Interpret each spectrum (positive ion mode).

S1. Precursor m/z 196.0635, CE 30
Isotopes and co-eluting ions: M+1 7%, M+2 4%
98.0967; 25.8 C6H12N+ loss of H2O4S
98.9844; 3.1
99.0999; 1.1
116.1071; 50.4 C6H14NO+ loss of SO3
117.1105; 1.8
177.0537; 2.4
196.0637; 100.0 precursor
Assignment: Ion C6H14NO4S+, likely [M+H]+ of C6H13NO4S; structure open. Confidence 0.92. Elutes at 95 s.

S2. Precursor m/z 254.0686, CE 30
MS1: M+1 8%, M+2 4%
55.0187; 4.1 C3H3O+
57.0342; 10.5 C3H5O+
61.0291; 3.7
73.0289; 16.8 C3H5O2+
76.0221; 4.1 C2H6NS+
84.0448; 16.2 C4H6NO+
84.0813; 4.1 C5H10N+
85.0288; 12.7 C4H5O2+
87.0444; 4.2 C4H7O2+
97.0287; 8.3 C5H5O2+
100.0218; 31.2 C4H6NS+
101.0059; 3.2
103.0392; 2.6
105.0008; 7.7 C3H5O2S+
115.0391; 17.2 C5H7O3+
118.0321; 4.2 C4H8NOS+
118.0864; 2.6
122.0271; 100.0 C3H8NO2S+
126.0220; 55.8 C2H8NO3S+
130.0499; 25.9 C5H8NO3+
132.0113; 3.3
133.0495; 30.9 C5H9O4+
138.0548; 8.1 C7H8NO2+
146.0269; 57.4 C5H8NO2S+
154.0321; 5.4 C7H8NOS+
158.0269; 7.1 C6H8NO2S+ loss of C2H8O4
164.0373; 7.4 C5H10NO3S+ loss of C3H6O3
171.0109; 4.1 C7H7O3S+ loss of CH9NO3
172.0426; 20.9 C7H10NO2S+ loss of CH6O4
188.0375; 5.9 C7H10NO3S+ loss of CH6O3
192.0324; 32.1 C6H10NO4S+ loss of C2H6O2
200.0375; 10.8 C8H10NO3S+ loss of 3 H2O
218.0480; 15.6 C8H12NO4S+ loss of 2 H2O
237.0534; 3.4
238.0377; 27.6 C7H12NO6S+ loss of CH4
254.0690; 3.2 precursor
Assignment: Ion C8H16NO6S+, likely [M+H]+ of C8H15NO6S; structure open. Confidence 0.98. Elutes at 95 s.
Chance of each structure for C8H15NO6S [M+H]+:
  0.21 Ribose-cysteine, O=C(O)C1CSC(C(O)C(O)C(O)CO)N1
  0.14 O=C(O)C(CS)NC1OCC(O)C(O)C1O
  0.13 O=C(O)C(CS)NC1OC(CO)C(O)C1O
  0.52 none of these

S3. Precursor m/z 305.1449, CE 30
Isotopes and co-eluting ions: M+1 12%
70.0654; 2.0
84.0449; 3.7 C4H6NO+
84.0812; 46.1 C5H10N+
88.0397; 19.8 C3H6NO2+
97.0286; 6.6 C5H5O2+
112.9999; 15.9
116.0705; 4.2 C5H10NO2+
118.0861; 4.1 C5H12NO2+
126.0550; 5.6 C6H8NO2+
126.1026; 7.4 C6H12N3+
127.0502; 8.0 C5H7N2O2+
127.0866; 6.6 C6H11N2O+
129.1023; 4.6 C6H13N2O+
130.0498; 4.6 C5H8NO3+
130.0862; 65.2 C6H12NO2+
131.0449; 5.3 C4H7N2O3+
134.0449; 18.2 C4H8NO4+
145.0606; 7.1 C5H9N2O3+
147.1126; 36.9 C6H15N2O2+
158.0561; 4.2 C5H8N3O3+
159.0400; 6.4 C5H7N2O4+
172.1080; 33.7 C7H14N3O2+
173.0554; 7.0 C6H9N2O4+
173.0921; 28.1 C7H13N2O3+
175.1189; 8.9 C6H15N4O2+
176.0663; 6.9 C5H10N3O4+
189.1358; 2.3
191.0657; 2.0
224.1029; 10.8 C10H14N3O3+ loss of CH7NO3
242.1133; 24.5 C10H16N3O4+ loss of CH5NO2
260.1239; 45.9 C10H18N3O5+ loss of CH3NO
261.1266; 2.5
281.8991; 4.7
282.9064; 16.1
287.1346; 20.2 C11H19N4O5+ loss of H2O
305.1451; 100.0 precursor
Assignment: Ion C11H21N4O6+, likely [M+H]+ of C11H20N4O6; structure open. Likely class: Carboxylic acids and derivatives. Confidence 0.98. Elutes at 95 s.
Chance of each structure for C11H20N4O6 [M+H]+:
  0.12 N=C(NCCCCC(N)C(=O)O)NC(CC(=O)O)C(=O)O (in silico)
  0.88 none of these

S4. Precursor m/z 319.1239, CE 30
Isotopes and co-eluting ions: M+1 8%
70.0293; 8.4 C3H4NO+
75.0561; 4.3 C2H7N2O+
84.0448; 20.5 C4H6NO+
99.0560; 3.5
100.0401; 5.2 C4H6NO2+
101.0712; 22.1 C4H9N2O+
102.0552; 18.7 C4H8NO2+
127.0502; 31.1 C5H7N2O2+
129.0662; 4.7 C5H9N2O2+
130.0499; 88.4 C5H8NO3+
145.0606; 27.4 C5H9N2O3+
147.0762; 100.0 C5H11N2O3+
155.0448; 9.7 C6H7N2O3+
169.0609; 3.7
170.0447; 16.5 C7H8NO4+
172.0715; 15.6 C6H10N3O3+
173.0556; 24.9 C6H9N2O4+
186.0875; 4.7 C7H12N3O3+
187.0712; 25.1 C7H11N2O4+
188.0919; 3.4
190.0824; 6.6 C6H12N3O4+
203.1507; 4.8 C8H19N4O2+
204.0976; 23.1 C7H14N3O4+
238.0820; 13.8 C10H12N3O4+ loss of CH7NO3
256.0927; 10.6 C10H14N3O5+ loss of CH5NO2
284.0882; 5.0 C11H14N3O6+ loss of H2O + NH3
Assignment: Ion C11H19N4O7+, likely [M+H]+ of C11H18N4O7; structure open. Confidence 1.00. Elutes at 95 s.

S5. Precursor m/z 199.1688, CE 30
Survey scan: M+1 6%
55.0550; 7.9 C4H7+
56.0504; 2.8
57.0708; 2.5
60.0816; 2.6
69.0705; 100.0 C5H9+
70.0660; 2.9
70.0741; 2.4
71.0497; 9.3 C4H7O+
74.0970; 51.1
83.0861; 5.8 C6H11+
84.0815; 3.9
86.0607; 2.5
95.0606; 4.8
96.0811; 6.4
98.0972; 2.3
100.0760; 24.8
102.0552; 11.8
111.1170; 85.7 C8H15+ loss of C4H8O2
112.1202; 4.7
116.1071; 4.1
121.0761; 2.4
128.9506; 5.7
135.0919; 2.4
146.9613; 8.6
153.1030; 4.0
153.9562; 3.5
154.0168; 4.2
154.0416; 13.1
154.0865; 2.8
154.1342; 3.4
158.9615; 2.5
163.0866; 6.8
176.9732; 3.2
181.0975; 8.4
182.0813; 2.8
184.1205; 13.5
Assignment: Ion C12H23O2+, likely [M+H]+ of C12H22O2; structure open. Confidence 0.91. Elutes at 95 s.

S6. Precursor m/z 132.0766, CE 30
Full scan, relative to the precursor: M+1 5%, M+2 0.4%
59.0736; 2.9
86.0969; 2.0
87.0557; 2.8
90.0553; 100.0 C3H8NO2+ loss of CH2N2
114.0663; 2.3
132.0767; 72.5 precursor
Assignment: Composition C4H10N3O2+; not identified further. Likely class: Carboxylic acids and derivatives. Confidence 1.00. Elutes at 96 s.

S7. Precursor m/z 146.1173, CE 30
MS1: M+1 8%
58.0658; 0.8 C3H8N+ loss of C4H8O2
60.0815; 17.3 C3H10N+ loss of C4H6O2
71.0497; 0.7 C4H7O+ loss of C3H9NO
81.0339; 1.0
82.0656; 1.0 C5H8N+ loss of C2H8O2
83.0496; 0.6
84.0448; 4.6 C4H6NO+ loss of C3H10O
84.0812; 6.2 C5H10N+ loss of C2H6O2
85.0287; 0.6
87.0445; 16.3 C4H7O2+ loss of C3H9N
90.0554; 1.6 C3H8NO2+ loss of C4H8
99.0444; 2.4
100.0218; 0.6
100.0476; 0.9
100.0760; 2.1 C5H10NO+ loss of C2H6O
101.0171; 0.7
101.0714; 0.6
102.0551; 0.6
110.0601; 0.7
111.0440; 0.8
118.0653; 1.7
127.0391; 0.5
128.0707; 1.6
128.9508; 0.5
129.0546; 0.7
130.0499; 4.7
130.0862; 3.7 C6H12NO2+ loss of CH4
146.1174; 100.0 precursor
Assignment: Composition C7H16NO2+; not identified further. Confidence 1.00. Elutes at 96 s.

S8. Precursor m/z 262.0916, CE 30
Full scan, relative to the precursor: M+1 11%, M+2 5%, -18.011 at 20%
60.0815; 3.4
81.0340; 8.6 C5H5O+
84.0448; 5.6 C4H6NO+
97.0287; 10.6 C5H5O2+
102.0552; 3.2
102.0915; 3.0
114.0551; 2.4
118.0864; 2.7
130.0500; 3.8
131.0577; 4.2
132.0767; 18.3
132.1018; 100.0 C6H14NO2+
134.0447; 2.6
146.1174; 3.1
159.0219; 2.2
162.0548; 4.2 C9H8NO2+
180.0654; 21.3 C9H10NO3+ loss of CH6O4
198.0758; 3.1
200.0851; 4.9
208.0602; 3.3
216.0862; 6.9 C9H14NO5+ loss of CH2O2
218.0956; 6.1
226.0708; 9.6 C10H12NO5+ loss of 2 H2O
244.0810; 5.4 C10H14NO6+ loss of H2O
262.0907; 3.6 precursor
Assignment: Ion C10H16NO7+, likely [M+H]+ of C10H15NO7; structure open. Likely class: Carboxylic acids and derivatives. Confidence 0.85. Elutes at 97 s.

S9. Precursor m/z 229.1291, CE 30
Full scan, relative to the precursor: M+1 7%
70.0657; 100.0 C4H8N+
72.0813; 2.9
86.0715; 3.0 C3H8N3+
114.0664; 86.1 C4H8N3O+
116.0708; 88.2 C5H10NO2+
117.0742; 3.0
166.0974; 50.0 C8H12N3O+ loss of CH5NO2
167.1010; 2.2
184.1082; 15.7 C8H14N3O2+ loss of CH3NO
205.9276; 4.2
211.1191; 5.8 C9H15N4O2+ loss of H2O
212.1030; 15.0 C9H14N3O3+ loss of NH3
229.1293; 75.5 precursor
Assignment: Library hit: N(delta)-(5-Methyl-4-oxo-2-imidazolin-2-yl)ornithine; C9H16N4O3; [M+H]+; CC1N=C(NCCCC(N)C(=O)O)NC1=O. Alternative with the same formula: Cc1[nH]c(NCCCC(N)C(=O)O)nc1O. Belongs to Organic acids and derivatives / Carboxylic acids and derivatives. Elutes at 97 s.

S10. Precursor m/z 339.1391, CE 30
70.0658; 9.0 C4H8N+
84.0448; 2.3
84.0812; 78.0 C5H10N+
85.0288; 2.5
85.0847; 2.7
116.0708; 29.5 C5H10NO2+
117.0742; 11.2
118.0753; 2.4
128.0708; 8.8 C6H10NO2+
130.0862; 100.0 C6H12NO2+
131.0450; 3.4
144.1008; 2.4
147.1127; 86.6 C6H15N2O2+
148.1162; 2.4
194.0809; 11.5 C10H12NO3+
194.8287; 2.1
212.0915; 22.1 C10H14NO4+
219.0439; 16.8
230.1017; 13.1 C10H16NO5+
240.0860; 25.1 C11H14NO5+ loss of CH9NO4
241.0910; 2.6
258.0969; 36.3 C11H16NO6+ loss of CH7NO3
276.1076; 3.8
321.1285; 9.6
Assignment: Tentative composition C12H23N2O9+. Likely class: Carboxylic acids and derivatives. Confidence 0.83. Elutes at 97 s.

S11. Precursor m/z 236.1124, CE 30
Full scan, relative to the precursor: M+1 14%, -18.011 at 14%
81.0339; 2.1
86.0604; 14.9 C4H8NO+
87.0444; 10.5 C4H7O2+
97.0287; 8.9 C5H5O2+
98.0604; 11.0 C5H8NO+
102.0916; 2.3
104.0709; 4.5 C4H10NO2+
104.1072; 12.7 C5H14NO+
114.0551; 4.5 C5H8NO2+
116.0708; 2.2
118.0863; 14.1 C5H12NO2+
120.1020; 45.1 C5H14NO2+
128.0707; 2.3
131.0855; 4.0
132.0654; 4.0 C5H10NO3+
164.0703; 7.8 C9H10NO2+ loss of H8O4
182.0811; 28.3 C9H12NO3+ loss of 3 H2O
200.0916; 37.3 C9H14NO4+ loss of 2 H2O
201.0946; 2.3
218.1021; 100.0 C9H16NO5+ loss of H2O
219.1054; 5.9
236.1136; 8.8 precursor
Assignment: Ion C9H18NO6+, likely [M+H]+ of C9H17NO6; structure open. Likely class: Carboxylic acids and derivatives. Confidence 0.95. Elutes at 98 s.

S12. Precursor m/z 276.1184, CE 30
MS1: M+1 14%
84.0448; 21.6 C4H6NO+
84.0812; 10.8
98.0967; 2.2
101.0712; 10.9 C4H9N2O+
102.0552; 3.4 C4H8NO2+
130.0499; 100.0 C5H8NO3+
130.0863; 9.5
131.0533; 3.5
142.0860; 2.5
146.1175; 2.4
147.0763; 45.5 C5H11N2O3+
159.1126; 3.5
168.0653; 2.4 C8H10NO3+
189.0871; 3.6
196.0605; 3.7 C9H10NO4+ loss of CH8N2O2
213.0866; 3.0 C9H13N2O4+ loss of CH5NO2
241.0814; 3.1 C10H13N2O5+ loss of H2O + NH3
242.0654; 2.5
Assignment: Neutral formula C10H17N3O6 ([M+H]+); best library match gamma-Glutamylglutamine, SMILES N=C(O)CCC(N=C(O)CCC(N)C(=O)O)C(=O)O. Alternative with the same formula: Glu-Gln (NC(=O)CCC(NC(=O)C(N)CCC(=O)O)C(=O)O). (Organic acids and derivatives / Carboxylic acids and derivatives). Elutes at 98 s.

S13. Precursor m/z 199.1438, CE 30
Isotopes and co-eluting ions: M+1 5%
55.0550; 5.9 C4H7+
69.0705; 56.8 C5H9+
71.0497; 6.0 C4H7O+
74.0970; 28.6 C4H12N+
83.0861; 3.7
95.0608; 5.1 C5H7N2+
96.0811; 51.3 C6H10N+
100.0760; 10.9 C5H10NO+ loss of C5H9NO
111.1170; 50.1 C8H15+ loss of C2H4N2O2
128.9506; 8.1
139.1226; 4.7 C8H15N2+ loss of C2H4O2
140.0706; 2.1
146.9612; 12.6
153.1015; 2.6
153.9556; 4.2
154.0415; 7.2
154.0860; 2.1
154.1338; 3.8
158.9614; 3.1
163.0866; 4.5
176.9720; 5.4
181.0977; 4.5
184.1206; 100.0
185.1239; 4.8
199.1439; 94.3 precursor
Assignment: Composition C10H19N2O2+; not identified further. Confidence 0.94. Elutes at 98 s.

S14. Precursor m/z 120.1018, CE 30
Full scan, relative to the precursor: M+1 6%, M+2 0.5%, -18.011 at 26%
56.0502; 8.6 C3H6N+ loss of C2H8O2
58.0659; 1.4
59.0737; 1.2
74.0606; 16.9 C3H8NO+ loss of C2H6O
102.0552; 5.2
102.0916; 49.0 C5H12NO+ loss of H2O
103.0948; 1.6
120.1020; 100.0 precursor
Assignment: Composition C5H14NO2+; not identified further. Confidence 0.99. Elutes at 100 s.

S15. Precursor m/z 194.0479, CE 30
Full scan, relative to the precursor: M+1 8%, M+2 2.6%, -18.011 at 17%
58.9956; 3.2
60.0451; 2.6
72.0450; 3.4
73.0290; 2.3
74.0066; 2.4
84.0810; 2.9
86.9904; 4.2 C3H3OS+
90.0554; 9.3 C3H8NO2+
100.0218; 35.9 C4H6NS+ loss of C2H6O4
105.0007; 6.7 C3H5O2S+ loss of C3H7NO2
112.0216; 13.7 C5H6NS+ loss of CH6O4
118.0322; 5.6 C4H8NOS+ loss of C2H4O3
118.0865; 2.6
120.0809; 3.0
130.0321; 17.7 C5H8NOS+ loss of CH2O2 + H2O
132.1017; 3.2
134.0811; 2.2
135.0441; 3.4
145.0283; 2.4
146.0269; 100.0 C5H8NO2S+ loss of CH4O2
147.0304; 2.5
148.0425; 10.0 C5H10NO2S+ loss of CH2O2
148.0760; 3.0
158.0269; 70.8 C6H8NO2S+ loss of 2 H2O
159.0112; 4.7 C6H7O3S+ loss of H2O + NH3
159.0302; 2.1
164.0378; 3.1
176.0372; 10.9 C6H10NO3S+ loss of H2O
177.0540; 5.1
188.9241; 2.5
194.0486; 17.9 precursor
Assignment: Ion C6H12NO4S+, likely [M+H]+ of C6H11NO4S; structure open. Likely class: Carboxylic acids and derivatives. Confidence 0.94. Elutes at 100 s.
Chance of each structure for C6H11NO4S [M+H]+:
  0.11 2-(1,2-dihydroxyethyl)-1,3-thiazolidine-4-carboxylic acid, O=C(O)C1CSC(C(O)CO)N1
  0.89 none of these

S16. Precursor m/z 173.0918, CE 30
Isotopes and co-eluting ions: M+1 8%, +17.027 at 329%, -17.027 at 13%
56.0503; 4.6 C3H6N+
57.0343; 2.9
58.0660; 2.6
60.0815; 3.7
67.0549; 2.5
72.0814; 2.3
82.0655; 5.2 C5H8N+ loss of C2H5NO3
84.0449; 7.8 C4H6NO+ loss of C3H7NO2
84.0812; 53.6 C5H10N+ loss of C2H3NO3
86.0967; 4.3 C5H12N+ loss of C2HNO3
90.9037; 3.5
97.0288; 5.1 C5H5O2+ loss of C2H8N2O
98.0603; 10.9 C5H8NO+ loss of C2H5NO2
98.9844; 24.5
100.0759; 23.1 C5H10NO+ loss of C2H3NO2
102.0553; 2.3
109.1013; 5.2
110.0602; 8.7 C6H8NO+ loss of CH5NO2
114.0555; 2.6
114.0913; 4.8 C6H12NO+ loss of CHNO2
126.0913; 2.5
127.0866; 100.0 C6H11N2O+ loss of CH2O2
128.0342; 2.4
128.0705; 21.6 C6H10NO2+ loss of CH3NO
128.0903; 3.7
128.1067; 2.9
131.9295; 3.7
145.0969; 6.1 C6H13N2O2+ loss of CO
146.0602; 3.7
148.9770; 4.1
149.9402; 16.9
149.9593; 2.6
156.0654; 2.4
156.1017; 5.7
167.9510; 3.1
173.0922; 22.9 precursor
Assignment: Composition C7H13N2O3+; not identified further. Likely class: Carboxylic acids and derivatives. Confidence 1.00. Elutes at 100 s.

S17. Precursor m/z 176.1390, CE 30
55.9351; 3.6
60.0563; 4.5
60.0815; 7.9 C3H10N+
70.0658; 5.6 C4H8N+
85.0401; 22.1 C3H5N2O+ loss of C4H13NO
88.0219; 2.2
88.9688; 4.2
100.0220; 2.2
114.0551; 5.0
116.0707; 5.8 C5H10NO2+ loss of C2H8N2
117.0659; 100.0 C4H9N2O2+ loss of C3H9N
118.0698; 2.0
125.0025; 3.9
125.9611; 4.4
128.9507; 15.9
130.0321; 3.1
130.0862; 5.8 C6H12NO2+ loss of CH6N2
134.0270; 2.6
135.9452; 6.8
146.0269; 2.3
146.9612; 26.7
148.0968; 4.2
153.9557; 12.7
158.0268; 6.4
158.0810; 3.8
158.9611; 3.5
159.0761; 2.7
169.9773; 2.5
176.1399; 5.8 precursor
Assignment: Composition C7H18N3O2+; not identified further. Confidence 0.98. Elutes at 102 s.

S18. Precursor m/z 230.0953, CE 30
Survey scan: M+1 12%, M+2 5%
60.0815; 34.4 C3H10N+ protonated trimethylamine
70.0657; 2.2
127.0324; 100.0 C5H7N2S+
128.0364; 2.7
186.1058; 60.5 C8H16N3S+ loss of CO2
187.1090; 3.1
230.0954; 14.5 precursor
Assignment: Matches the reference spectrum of Ergothioneine. Formula C9H16N3O2S, ion [M]+, structure C[N+](C)(C)C(Cc1c[nH]c(=S)[nH]1)C(=O)O. A positional isomer or stereoisomer could give the same spectrum. Class: Carboxylic acids and derivatives. Elutes at 103 s.

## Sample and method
Organism or sample type: Mus musculus
Mass spectrometer: Thermo Q Exactive Orbitrap
Study design: Mice underwent unilateral renal ischemia-reperfusion (UIR) or sham surgery, then received FG4592 or vehicle daily for 18 days. Kidney metabolomes at day 21 were compared to study the AKI to CKD transition and the effect of FG4592.
Sample: material: kidney; strain: C57BL/6; treatment: sham surgery; method: positive mode; time: day 21 after surgery
Data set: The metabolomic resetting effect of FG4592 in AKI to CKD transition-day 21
